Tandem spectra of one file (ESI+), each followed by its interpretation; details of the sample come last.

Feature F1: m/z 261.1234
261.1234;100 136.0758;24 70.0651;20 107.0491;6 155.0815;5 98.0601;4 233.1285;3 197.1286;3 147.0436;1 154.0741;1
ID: Putatively cyclo(tyrosyl-prolyl) (C14H16N2O3, [M+H]+): C1CCN2C(=O)C(Cc3ccc(O)cc3)N=C(O)C12 Isomers are not excluded. Class: Organic acids and derivatives / Carboxylic acids and derivatives. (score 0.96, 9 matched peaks).
Peaks: 70.0651 = C4H8N+ pyrrolinium (proline/pyrrolidine immonium); 98.0601 = C5H8NO+; 107.0491 = C7H7O+ hydroxybenzyl; 136.0758 = C8H10NO+ tyrosine immonium; 147.0436 = C9H7O2+; 155.0815 = C7H11N2O2+ (piece *C1N=C(O)C2CCCN2C1=O); 233.1285 = C13H17N2O2+; 261.1234 = C14H17N2O3+ (precursor)

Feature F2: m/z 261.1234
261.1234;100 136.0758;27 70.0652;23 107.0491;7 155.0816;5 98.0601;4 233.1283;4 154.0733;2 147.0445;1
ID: C14H16N2O3, seen as [M+H]+. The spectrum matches cyclo(tyrosyl-prolyl), O=C1C(Cc2ccc(O)cc2)N=C(O)C2CCCN12 (MSI level 2). (Organic acids and derivatives > Carboxylic acids and derivatives).
Peaks: 70.0652 = C4H8N+ pyrrolinium (proline/pyrrolidine immonium); 98.0601 = C5H8NO+; 107.0491 = C7H7O+ hydroxybenzyl; 136.0758 = C8H10NO+ tyrosine immonium; 147.0445 = C9H7O2+; 155.0816 = C7H11N2O2+ (piece *C1N=C(O)C2CCCN2C1=O); 233.1283 = C13H17N2O2+; 261.1234 = C14H17N2O3+ (precursor)

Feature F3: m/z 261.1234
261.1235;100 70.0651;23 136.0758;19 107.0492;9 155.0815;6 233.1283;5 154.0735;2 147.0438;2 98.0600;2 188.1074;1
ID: [M+H]+ of cyclo(tyrosyl-prolyl) (C14H16N2O3); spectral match. O=C1C(Cc2ccc(O)cc2)N=C(O)C2CCCN12. (Organic acids and derivatives > Carboxylic acids and derivatives). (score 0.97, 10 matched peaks).
Peaks: 70.0651 = C4H8N+ pyrrolinium (proline/pyrrolidine immonium); 98.0600 = C5H8NO+; 107.0492 = C7H7O+ hydroxybenzyl; 136.0758 = C8H10NO+ tyrosine immonium; 147.0438 = C9H7O2+; 155.0815 = C7H11N2O2+ (piece *C1N=C(O)C2CCCN2C1=O); 188.1074 = C12H14NO+; 233.1283 = C13H17N2O2+; 261.1235 = C14H17N2O3+ (precursor)

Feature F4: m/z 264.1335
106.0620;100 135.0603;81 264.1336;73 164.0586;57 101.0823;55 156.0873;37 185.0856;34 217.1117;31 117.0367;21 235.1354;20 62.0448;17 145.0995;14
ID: Unassigned.

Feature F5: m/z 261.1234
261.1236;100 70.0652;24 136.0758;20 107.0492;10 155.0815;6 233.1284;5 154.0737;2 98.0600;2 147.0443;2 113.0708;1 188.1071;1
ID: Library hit: cyclo(tyrosyl-prolyl); C14H16N2O3; [M+H]+; O=C1C(Cc2ccc(O)cc2)N=C(O)C2CCCN12. Compound class: Carboxylic acids and derivatives. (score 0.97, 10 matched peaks).
Peaks: 70.0652 = C4H8N+ pyrrolinium (proline/pyrrolidine immonium); 98.0600 = C5H8NO+; 107.0492 = C7H7O+ hydroxybenzyl; 113.0708 = C5H9N2O+; 136.0758 = C8H10NO+ tyrosine immonium; 147.0443 = C9H7O2+; 155.0815 = C7H11N2O2+ (piece *C1N=C(O)C2CCCN2C1=O); 188.1071 = C12H14NO+; 233.1284 = C13H17N2O2+; 261.1236 = C14H17N2O3+ (precursor)

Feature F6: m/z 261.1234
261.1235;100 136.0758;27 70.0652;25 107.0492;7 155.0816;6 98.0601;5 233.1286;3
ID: cyclo(tyrosyl-prolyl), C14H16N2O3, [M+H]+, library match (level 2). SMILES C1(O)=NC(Cc2ccc(O)cc2)C(=O)N2CCCC12. Belongs to Organic acids and derivatives / Carboxylic acids and derivatives. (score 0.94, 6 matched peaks).
Peaks: 70.0652 = C4H8N+ pyrrolinium (proline/pyrrolidine immonium); 98.0601 = C5H8NO+; 107.0492 = C7H7O+ hydroxybenzyl; 136.0758 = C8H10NO+ tyrosine immonium; 155.0816 = C7H11N2O2+ (piece *C1N=C(O)C2CCCN2C1=O); 233.1286 = C13H17N2O2+; 261.1235 = C14H17N2O3+ (precursor)

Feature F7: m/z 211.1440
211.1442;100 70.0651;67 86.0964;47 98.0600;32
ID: C11H19N2O2+; most likely C11H18N2O2 as [M+H]+. No structure assigned. Likely class: Carboxylic acids and derivatives.
Peaks: 70.0651 = C4H8N+; 86.0964 = C5H12N+; 98.0600 = C5H8NO+; 211.1442 = C11H19N2O2+ (precursor)
Ranked candidates for C11H18N2O2 [M+H]+: Cyclo(proline-leucine), CC(C)CC1NC(=O)C2CCCN2C1=O 0.32; CCCCC1NC(=O)C2CCCN2C1=O 0.03; other 0.65

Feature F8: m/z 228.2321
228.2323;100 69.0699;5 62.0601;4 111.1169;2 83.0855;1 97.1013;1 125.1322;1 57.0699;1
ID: The ion is C14H30NO+.
Peaks: 57.0699 = C4H9+; 62.0601 = C2H8NO+; 69.0699 = C5H9+; 83.0855 = C6H11+; 97.1013 = C7H13+; 111.1169 = C8H15+; 125.1322 = C9H17+; 228.2323 = C14H30NO+ (precursor)

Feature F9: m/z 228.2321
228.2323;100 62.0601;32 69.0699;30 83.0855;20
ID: The ion is C14H30NO+.
Peaks: 62.0601 = C2H8NO+; 69.0699 = C5H9+; 83.0855 = C6H11+; 228.2323 = C14H30NO+ (precursor)

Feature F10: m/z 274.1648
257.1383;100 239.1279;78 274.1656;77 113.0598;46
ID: The ion is C13H24NO5+.
Peaks: 113.0598 = C6H9O2+; 239.1279 = C13H19O4+; 257.1383 = C13H21O5+; 274.1656 = C13H24NO5+ (precursor)

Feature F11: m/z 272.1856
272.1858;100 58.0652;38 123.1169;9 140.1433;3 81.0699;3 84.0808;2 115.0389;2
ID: C14H26NO4+; most likely C14H25NO4 as [M+H]+. No structure assigned. Likely class: Fatty Acyls.
Peaks: 58.0652 = C3H8N+; 81.0699 = C6H9+; 84.0808 = C5H10N+; 115.0389 = C5H7O3+; 123.1169 = C9H15+; 140.1433 = C9H18N+; 272.1858 = C14H26NO4+ (precursor)
Ranked candidates for C14H25NO4 [M+H]+: COC(=O)CCC(=O)OC1CC(C)(C)NC(C)(C)C1 0.25; CC1(C)CC(OC(=O)CCCC(=O)O)CC(C)(C)N1 0.23; CC(CC(=O)OC1CC(C)(C)NC(C)(C)C1)C(=O)O 0.04; other 0.48

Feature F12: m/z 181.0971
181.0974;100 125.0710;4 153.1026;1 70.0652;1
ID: The ion is C9H13N2O2+. May be an in-source fragment.
Peaks: 70.0652 = C4H8N+; 125.0710 = C6H9N2O+; 153.1026 = C8H13N2O+; 181.0974 = C9H13N2O2+ (precursor)

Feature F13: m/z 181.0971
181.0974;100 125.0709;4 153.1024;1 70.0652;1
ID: The ion is C9H13N2O2+. May be an in-source fragment.
Peaks: 70.0652 = C4H8N+; 125.0709 = C6H9N2O+; 153.1024 = C8H13N2O+; 181.0974 = C9H13N2O2+ (precursor)

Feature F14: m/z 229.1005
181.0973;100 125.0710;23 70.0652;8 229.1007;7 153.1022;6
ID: The ion is C10H17N2O2S+.
Peaks: 70.0652 = C4H8N+; 125.0710 = C6H9N2O+; 153.1022 = C8H13N2O+; 181.0973 = C9H13N2O2+; 229.1007 = C10H17N2O2S+ (precursor)

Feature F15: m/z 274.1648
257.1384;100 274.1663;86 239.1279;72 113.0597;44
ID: The ion is C13H24NO5+.
Peaks: 113.0597 = C6H9O2+; 239.1279 = C13H19O4+; 257.1384 = C13H21O5+; 274.1663 = C13H24NO5+ (precursor)

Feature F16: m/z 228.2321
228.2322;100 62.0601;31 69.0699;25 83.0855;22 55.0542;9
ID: C14H30NO+; most likely C14H29NO as [M+H]+. No structure assigned.
Peaks: 55.0542 = C4H7+; 62.0601 = C2H8NO+; 69.0699 = C5H9+; 83.0855 = C6H11+; 228.2322 = C14H30NO+ (precursor)
Ranked candidates for C14H29NO [M+H]+: 2-(cyclododecylamino)ethanol, OCCNC1CCCCCCCCCCC1 0.42; other 0.58

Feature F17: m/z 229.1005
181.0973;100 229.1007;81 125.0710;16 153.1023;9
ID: The ion is C10H17N2O2S+.
Peaks: 125.0710 = C6H9N2O+; 153.1023 = C8H13N2O+; 181.0973 = C9H13N2O2+; 229.1007 = C10H17N2O2S+ (precursor)

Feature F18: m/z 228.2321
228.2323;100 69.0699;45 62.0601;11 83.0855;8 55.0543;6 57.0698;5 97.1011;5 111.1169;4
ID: The ion is C14H30NO+.
Peaks: 55.0543 = C4H7+; 57.0698 = C4H9+; 62.0601 = C2H8NO+; 69.0699 = C5H9+; 83.0855 = C6H11+; 97.1011 = C7H13+; 111.1169 = C8H15+; 228.2323 = C14H30NO+ (precursor)

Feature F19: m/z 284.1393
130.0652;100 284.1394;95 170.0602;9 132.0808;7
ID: [M+H]+ of C16H17N3O2: cyclo(L-Trp-L-Pro), O=C1NC(Cc2c[nH]c3ccccc23)C(=O)N2CCCC12, or an isomer much like it. Likely class: Carboxylic acids and derivatives.
Peaks: 130.0652 = C9H8N+; 132.0808 = C9H10N+; 170.0602 = C11H8NO+; 284.1394 = C16H18N3O2+ (precursor)
Ranked candidates for C16H17N3O2 [M+H]+: cyclo(L-Trp-L-Pro), O=C1NC(Cc2c[nH]c3ccccc23)C(=O)N2CCCC12 0.98; other 0.02

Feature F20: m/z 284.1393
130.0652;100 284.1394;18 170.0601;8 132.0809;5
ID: [M+H]+ of C16H17N3O2: cyclo(L-Trp-L-Pro), O=C1NC(Cc2c[nH]c3ccccc23)C(=O)N2CCCC12, or an isomer much like it. Likely class: Carboxylic acids and derivatives.
Peaks: 130.0652 = C9H8N+; 132.0809 = C9H10N+; 170.0601 = C11H8NO+; 284.1394 = C16H18N3O2+ (precursor)
Ranked candidates for C16H17N3O2 [M+H]+: cyclo(L-Trp-L-Pro), O=C1NC(Cc2c[nH]c3ccccc23)C(=O)N2CCCC12 0.98; other 0.02

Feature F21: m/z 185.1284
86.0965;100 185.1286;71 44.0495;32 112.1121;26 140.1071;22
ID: The ion is C9H17N2O2+. Likely class: Carboxylic acids and derivatives.
Peaks: 44.0495 = C2H6N+; 86.0965 = C5H12N+; 112.1121 = C7H14N+; 140.1071 = C8H14NO+; 185.1286 = C9H17N2O2+ (precursor)
Ranked candidates for C9H16N2O2 [M+H]+: 3-methyl-6-(2-methylpropyl)piperazine-2,5-dione, CC(C)CC1NC(=O)C(C)NC1=O 0.11; 3-[(2S)-Butan-2-yl]-6-methylpiperazine-2,5-dione, CCC(C)C1NC(=O)C(C)NC1=O 0.03; other 0.86

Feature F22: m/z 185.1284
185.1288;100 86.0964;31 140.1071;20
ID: C9H17N2O2+; most likely C9H16N2O2 as [M+H]+. No structure assigned. Likely class: Carboxylic acids and derivatives.
Peaks: 86.0964 = C5H12N+; 140.1071 = C8H14NO+; 185.1288 = C9H17N2O2+ (precursor)

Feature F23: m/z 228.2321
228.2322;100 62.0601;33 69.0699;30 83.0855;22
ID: The ion is C14H30NO+.
Peaks: 62.0601 = C2H8NO+; 69.0699 = C5H9+; 83.0855 = C6H11+; 228.2322 = C14H30NO+ (precursor)

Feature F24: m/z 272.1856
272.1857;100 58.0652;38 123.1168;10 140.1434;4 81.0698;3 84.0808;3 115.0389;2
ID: C14H26NO4+; most likely C14H25NO4 as [M+H]+. No structure assigned. Likely class: Fatty Acyls.
Peaks: 58.0652 = C3H8N+; 81.0698 = C6H9+; 84.0808 = C5H10N+; 115.0389 = C5H7O3+; 123.1168 = C9H15+; 140.1434 = C9H18N+; 272.1857 = C14H26NO4+ (precursor)
Ranked candidates for C14H25NO4 [M+H]+: COC(=O)CCC(=O)OC1CC(C)(C)NC(C)(C)C1 0.25; CC1(C)CC(OC(=O)CCCC(=O)O)CC(C)(C)N1 0.23; CC(CC(=O)OC1CC(C)(C)NC(C)(C)C1)C(=O)O 0.04; other 0.48

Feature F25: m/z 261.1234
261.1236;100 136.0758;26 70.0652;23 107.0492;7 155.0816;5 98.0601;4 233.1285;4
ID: [M+H]+ of cyclo(tyrosyl-prolyl) (C14H16N2O3); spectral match. O=C1C(Cc2ccc(O)cc2)N=C(O)C2CCCN12. (Carboxylic acids and derivatives). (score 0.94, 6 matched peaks).
Peaks: 70.0652 = C4H8N+ pyrrolinium (proline/pyrrolidine immonium); 98.0601 = C5H8NO+; 107.0492 = C7H7O+ hydroxybenzyl; 136.0758 = C8H10NO+ tyrosine immonium; 155.0816 = C7H11N2O2+ (piece *C1N=C(O)C2CCCN2C1=O); 233.1285 = C13H17N2O2+; 261.1236 = C14H17N2O3+ (precursor)
